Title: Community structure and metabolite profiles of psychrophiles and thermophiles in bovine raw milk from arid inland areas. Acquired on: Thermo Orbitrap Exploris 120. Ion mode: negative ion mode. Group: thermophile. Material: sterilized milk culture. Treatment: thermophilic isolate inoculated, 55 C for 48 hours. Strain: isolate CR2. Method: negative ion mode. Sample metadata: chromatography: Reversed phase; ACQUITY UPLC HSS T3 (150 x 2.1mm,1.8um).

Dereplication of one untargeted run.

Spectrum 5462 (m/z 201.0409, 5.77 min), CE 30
#1 48.953/9
#2 59.014/19 <C2H3O2->
#3 85.030/14 <C4H5O2->
#4 97.029/11 <C5H5O2->
#5 111.009/80 <C5H3O3- (C3H6O3 lost)>
#6 201.041/100 <precursor>
Interpretation: Ion formula C8H9O6-; adduct and structure open. (p = 0.99).
Structure candidates for C8H10O6 [M-H]-, most likely first: 3-ethoxycarbonylpent-2-enedioic acid, CCOC(=O)C(=CC(=O)O)CC(=O)O: 0.17 | something else: 0.83

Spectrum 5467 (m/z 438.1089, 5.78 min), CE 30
#1 61.989/22
#2 65.999/10 <C3NO->
#3 120.961/100 <C2HO4S->
#4 269.034/85 <C8H13O8S->
#5 270.036/28
#6 380.833/7
Interpretation: The ion is best explained as C16H24NO11S-.

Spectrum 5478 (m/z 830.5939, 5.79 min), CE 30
#1 168.043/10 <C4H11NO4P->
#2 224.070/3
#3 279.234/100 <C18H31O2->
#4 280.237/6
#5 281.250/14 <C18H33O2->
#6 283.265/37 <C18H35O2->
#7 284.268/3
#8 508.344/4 <C25H51NO7P->
#9 771.640/32
Interpretation: Ion C45H85NO10P-, likely [M+HCOO]- of C44H84NO8P; structure open. (p = 0.97)

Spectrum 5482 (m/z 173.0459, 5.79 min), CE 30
#1 40.905/6
#2 59.014/20 <C2H3O2->
#3 85.030/44 <C4H5O2- (C3H4O3 lost)>
#4 85.066/22 <C5H9O- (C2O4 lost)>
#5 101.025/22 <C4H5O3- (C3H4O2 lost)>
#6 111.045/85 <C6H7O2- (CH2O3 lost)>
#7 129.020/36 <C5H5O4- (C2H4O lost)>
#8 129.056/100 <C6H9O3- (CO2 lost)>
#9 136.864/9
#10 145.051/25 <C6H9O4- (CO lost)>
#11 154.948/85
#12 173.046/93 <precursor>
Interpretation: Ion C7H9O5-, likely [M-H]- of C7H10O5; structure open. (p = 0.99).
Structure candidates for C7H10O5 [M-H]-, most likely first: 2-Oxoheptanedioic acid, O=C(O)CCCCC(=O)C(=O)O: 0.30 | C=C(C(=O)O)C(O)CCC(=O)O (in silico): 0.05 | 2-(2-oxoethyl)pentanedioic acid, O=CCC(CCC(=O)O)C(=O)O: 0.04 | O=C(O)CCC1OC(=O)CC1O (in silico): 0.03 | something else: 0.58

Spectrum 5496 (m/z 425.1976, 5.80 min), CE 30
#1 245.082/6 <C14H13O4->
#2 284.142/8
#3 289.071/2
#4 297.114/7 <C18H17O4->
#5 311.131/3
#6 312.138/50 <C19H20O4-•>
#7 313.142/4
#8 356.127/2
#9 381.208/100 <C24H29O4- (CO2 lost)>
#10 382.212/9
#11 425.198/83 <precursor>
Interpretation: Ion C25H29O6-, likely [M-H]- of C25H30O6; structure open. (p = 0.98)

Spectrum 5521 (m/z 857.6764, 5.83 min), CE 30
#1 168.044/26 <C4H11NO4P->
#2 307.265/4
#3 797.656/100 <C46H90N2O6P- (C2H4O2 lost)>
#4 798.659/21
Interpretation: Lipid: SM 42:2;O2 (C47H93N2O6P, [M+HCOO]-). Only the total of carbons and double bonds is known.

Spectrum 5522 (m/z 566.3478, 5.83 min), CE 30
#1 118.033/3
#2 224.071/12 <C7H15NO5P->
#3 226.065/2
#4 281.249/100 <C18H33O2->
#5 282.253/9
#6 358.653/3
#7 456.846/3
#8 506.327/18 <C25H49NO7P- (C2H4O2 lost)>
Interpretation: [M+HCOO]- of LPC 18:1, C26H52NO7P (rule-based lipid annotation). The chain is known only by its carbons and double bonds.

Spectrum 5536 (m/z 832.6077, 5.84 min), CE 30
#1 168.044/23 <C4H11NO4P->
#2 224.070/2
#3 279.234/16 <C18H31O2->
#4 280.237/12
#5 281.249/100 <C18H33O2->
#6 282.253/9
#7 283.265/40 <C18H35O2->
#8 284.268/6
#9 309.280/3
#10 508.341/5 <C25H51NO7P->
#11 771.641/45
#12 772.644/39
#13 773.651/4
Interpretation: [M+HCOO]- of PC 36:1, C44H86NO8P. (p = 0.98)

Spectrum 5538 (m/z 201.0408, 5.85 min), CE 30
#1 59.014/15 <C2H3O2->
#2 97.030/10 <C5H5O2->
#3 111.009/75 <C5H3O3- (C3H6O3 lost)>
#4 129.020/15 <C5H5O4- (C3H4O2 lost)>
#5 170.055/9
#6 201.041/100 <precursor>
Interpretation: Ion formula C8H9O6-; adduct and structure open. (p = 0.99)

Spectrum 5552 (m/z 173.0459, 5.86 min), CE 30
#1 59.014/11 <C2H3O2->
#2 83.051/10 <C5H7O- (C2H2O4 lost)>
#3 85.030/38 <C4H5O2- (C3H4O3 lost)>
#4 85.066/14 <C5H9O- (C2O4 lost)>
#5 86.930/7
#6 101.025/18 <C4H5O3- (C3H4O2 lost)>
#7 111.046/82 <C6H7O2- (CH2O3 lost)>
#8 129.020/29 <C5H5O4- (C2H4O lost)>
#9 129.056/100 <C6H9O3- (CO2 lost)>
#10 145.051/16 <C6H9O4- (CO lost)>
#11 154.948/78
#12 173.046/100 <precursor>
Interpretation: Ion C7H9O5-, likely [M-H]- of C7H10O5; structure open. (p = 0.99).
Structure candidates for C7H10O5 [M-H]-, most likely first: 2-Oxoheptanedioic acid, O=C(O)CCCCC(=O)C(=O)O: 0.30 | C=C(C(=O)O)C(O)CCC(=O)O (in silico): 0.05 | 2-(2-oxoethyl)pentanedioic acid, O=CCC(CCC(=O)O)C(=O)O: 0.04 | O=C(O)CCC1OC(=O)CC1O (in silico): 0.03 | something else: 0.58

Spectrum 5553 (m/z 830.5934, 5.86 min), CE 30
#1 168.044/10 <C4H11NO4P->
#2 224.069/2
#3 279.234/100 <C18H31O2->
#4 280.237/7
#5 281.250/13 <C18H33O2->
#6 283.265/31 <C18H35O2->
#7 284.270/2
#8 508.346/4
#9 770.583/2
#10 771.640/28
Interpretation: Ion C45H85NO10P-, likely [M+HCOO]- of C44H84NO8P; structure open. (p = 0.97)

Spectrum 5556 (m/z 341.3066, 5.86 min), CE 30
#1 283.265/100 <C18H35O2- (C3H6O lost)>
#2 284.268/8
#3 341.311/5 <precursor>
Interpretation: Ion C21H41O3-, likely [M-H]- of C21H42O3; structure open. Class: Fatty Acyls. (p = 0.75).
Structure candidates for C21H42O3 [M-H]-, most likely first: Propylene glycol monostearate, CCCCCCCCCCCCCCCCCC(=O)OCC(C)O: 0.16 | something else: 0.84

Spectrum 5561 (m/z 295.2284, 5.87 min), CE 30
#1 141.129/2 <C9H17O->
#2 169.124/3 <C10H17O2->
#3 197.120/2
#4 237.109/1
#5 249.223/2 <C17H29O- (CH2O2 lost)>
#6 251.238/1 <C17H31O- (CO2 lost)>
#7 276.821/3
#8 277.180/1
#9 277.218/14 <C18H29O2- (H2O lost)>
#10 278.221/1
#11 295.229/100 <precursor>
Interpretation: Ion formula C18H31O3-; adduct and structure open. (p = 1.00)

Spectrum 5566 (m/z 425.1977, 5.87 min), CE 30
#1 245.083/6 <C14H13O4->
#2 284.143/6
#3 289.070/2
#4 297.114/8 <C18H17O4->
#5 311.130/3
#6 312.138/45 <C19H20O4-•>
#7 313.142/3
#8 356.126/3
#9 381.208/99 <C24H29O4- (CO2 lost)>
#10 382.144/2
#11 382.212/10
#12 425.198/100 <precursor>
Interpretation: Ion C25H29O6-, likely [M-H]- of C25H30O6; structure open. (p = 0.98)

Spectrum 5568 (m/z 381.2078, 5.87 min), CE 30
#1 57.969/3
#2 86.894/3
#3 245.083/18 <C14H13O4->
#4 297.114/7 <C18H17O4- (C6H12 lost)>
#5 312.137/17 <C19H20O4-•>
#6 381.209/100 <precursor>
Interpretation: Ion formula C24H29O4-; adduct and structure open. (p = 0.96)

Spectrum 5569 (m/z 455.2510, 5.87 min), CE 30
#1 100.934/6
#2 120.961/8
#3 251.166/5
#4 391.235/100 <C19H35O8- (CH2O2 + H2O lost)>
#5 392.240/10
#6 409.247/77 <C19H37O9- (CH2O2 lost)>
#7 410.252/6
Interpretation: Level 4: C20H39O11-.

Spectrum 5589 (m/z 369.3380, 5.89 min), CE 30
#1 57.955/3
#2 96.118/3
#3 149.182/2
#4 168.989/3
#5 323.333/23 <C22H43O- (CH2O2 lost)>
#6 369.339/100 <precursor>
Interpretation: Ion formula C23H45O3-; adduct and structure open. Class: Fatty Acyls. (p = 0.98)

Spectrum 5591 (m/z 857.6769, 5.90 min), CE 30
#1 168.044/27 <C4H11NO4P->
#2 307.265/4
#3 797.656/100 <C46H90N2O6P- (C2H4O2 lost)>
#4 798.659/22
Interpretation: Lipid: SM 42:2;O2 (C47H93N2O6P, [M+HCOO]-).

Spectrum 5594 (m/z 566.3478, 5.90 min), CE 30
#1 116.868/3
#2 139.845/3
#3 148.147/3
#4 224.070/8 <C7H15NO5P->
#5 281.249/100 <C18H33O2->
#6 282.252/8
#7 333.923/3
#8 506.326/14 <C25H49NO7P- (C2H4O2 lost)>
#9 551.211/3
Interpretation: lysophosphatidylcholine; LPC 18:1; C26H52NO7P; [M+HCOO]-. The chain is known only by its carbons and double bonds.

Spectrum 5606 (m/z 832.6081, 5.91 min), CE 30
#1 168.044/21 <C4H11NO4P->
#2 224.070/3
#3 279.234/14 <C18H31O2->
#4 280.237/12
#5 281.249/100 <C18H33O2->
#6 282.252/8
#7 283.265/36 <C18H35O2->
#8 284.268/6
#9 309.281/3
#10 508.342/4 <C25H51NO7P->
#11 771.641/41
#12 772.644/35
#13 773.648/3
Interpretation: [M+HCOO]- of PC 36:1, C44H86NO8P. (p = 0.98)

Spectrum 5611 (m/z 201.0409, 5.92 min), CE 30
#1 57.035/3 <C3H5O->
#2 59.014/13 <C2H3O2->
#3 81.035/3
#4 85.030/5 <C4H5O2->
#5 95.051/3
#6 97.030/6 <C5H5O2->
#7 109.030/4 <C6H5O2- (C2H4O4 lost)>
#8 111.009/74 <C5H3O3- (C3H6O3 lost)>
#9 116.928/2
#10 121.030/3 <C7H5O2- (CH4O4 lost)>
#11 129.020/10 <C5H5O4- (C3H4O2 lost)>
#12 139.113/2
#13 166.011/2
#14 201.041/100 <precursor>
Interpretation: Ion formula C8H9O6-; adduct and structure open. (p = 1.00)

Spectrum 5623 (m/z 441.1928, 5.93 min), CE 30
#1 286.086/7 <C16H14O5-•>
#2 289.071/12
#3 370.144/10 <C21H22O6-•>
#4 397.204/47 <C24H29O5- (CO2 lost)>
#5 398.142/10
#6 398.209/7
#7 423.188/6
#8 441.193/100 <precursor>
Interpretation: Ion formula C25H29O7-; adduct and structure open. (p = 0.99)

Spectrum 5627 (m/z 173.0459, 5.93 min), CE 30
#1 42.989/8
#2 59.014/16 <C2H3O2->
#3 85.030/52 <C4H5O2- (C3H4O3 lost)>
#4 85.066/16 <C5H9O- (C2O4 lost)>
#5 101.025/18 <C4H5O3- (C3H4O2 lost)>
#6 111.045/99 <C6H7O2- (CH2O3 lost)>
#7 129.019/42 <C5H5O4- (C2H4O lost)>
#8 129.056/97 <C6H9O3- (CO2 lost)>
#9 136.864/10
#10 145.052/24 <C6H9O4- (CO lost)>
#11 154.947/86
#12 173.046/100 <precursor>
Interpretation: Ion C7H9O5-, likely [M-H]- of C7H10O5; structure open. (p = 0.99).
Structure candidates for C7H10O5 [M-H]-, most likely first: 2-Oxoheptanedioic acid, O=C(O)CCCCC(=O)C(=O)O: 0.30 | C=C(C(=O)O)C(O)CCC(=O)O (in silico): 0.05 | 2-(2-oxoethyl)pentanedioic acid, O=CCC(CCC(=O)O)C(=O)O: 0.04 | O=C(O)CCC1OC(=O)CC1O (in silico): 0.03 | something else: 0.58

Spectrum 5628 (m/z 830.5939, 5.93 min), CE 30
#1 168.044/10 <C4H11NO4P->
#2 224.069/3
#3 279.234/100 <C18H31O2->
#4 280.237/9
#5 281.250/12 <C18H33O2->
#6 283.265/31 <C18H35O2->
#7 284.269/2
#8 508.344/4 <C25H51NO7P->
#9 770.577/3
#10 771.642/27
Interpretation: Fragments are those of a phosphatidylcholine. Mass fits PC 36:2, C44H84NO8P, as [M+HCOO]-. Sum composition; the individual chains are not resolved.

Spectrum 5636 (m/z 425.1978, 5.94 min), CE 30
#1 245.082/4 <C14H13O4->
#2 246.018/2
#3 273.079/3
#4 284.142/7
#5 289.071/3
#6 297.114/9 <C18H17O4->
#7 311.128/3
#8 312.138/47 <C19H20O4-•>
#9 313.142/3
#10 356.129/2
#11 381.208/89 <C24H29O4- (CO2 lost)>
#12 382.144/3
#13 382.211/8
#14 425.198/100 <precursor>
Interpretation: Ion C25H29O6-, likely [M-H]- of C25H30O6; structure open. (p = 0.98)

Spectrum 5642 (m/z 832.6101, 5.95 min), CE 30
#1 116.929/2
#2 168.044/22 <C4H11NO4P->
#3 224.071/2
#4 279.234/15 <C18H31O2->
#5 280.237/12
#6 281.249/100 <C18H33O2->
#7 282.253/8
#8 283.265/38 <C18H35O2->
#9 284.269/6
#10 309.281/2
#11 508.345/3
#12 771.642/42
#13 772.646/34
#14 773.649/5
Interpretation: [M+HCOO]- of PC 36:1, C44H86NO8P. (p = 0.98)

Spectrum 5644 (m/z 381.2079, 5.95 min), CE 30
#1 155.892/3
#2 203.147/3
#3 245.083/12 <C14H13O4->
#4 284.141/4
#5 284.287/3
#6 297.113/4
#7 312.138/22 <C19H20O4-•>
#8 381.209/100 <precursor>
Interpretation: Ion C24H29O4-, likely [M-H]- of C24H30O4; structure open. (p = 0.95)

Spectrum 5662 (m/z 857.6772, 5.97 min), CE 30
#1 168.044/27 <C4H11NO4P->
#2 283.265/2
#3 307.265/4
#4 797.656/100 <C46H90N2O6P- (C2H4O2 lost)>
#5 798.659/21
Interpretation: Fragments are those of a sphingomyelin. Mass fits SM 42:2;O2, C47H93N2O6P, as [M+HCOO]-.

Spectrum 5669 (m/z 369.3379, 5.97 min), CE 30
#1 89.909/2
#2 281.250/3 <C18H33O2- (C5H12O lost)>
#3 323.333/22 <C22H43O- (CH2O2 lost)>
#4 369.338/100 <precursor>
Interpretation: Ion formula C23H45O3-; adduct and structure open. (p = 0.99)
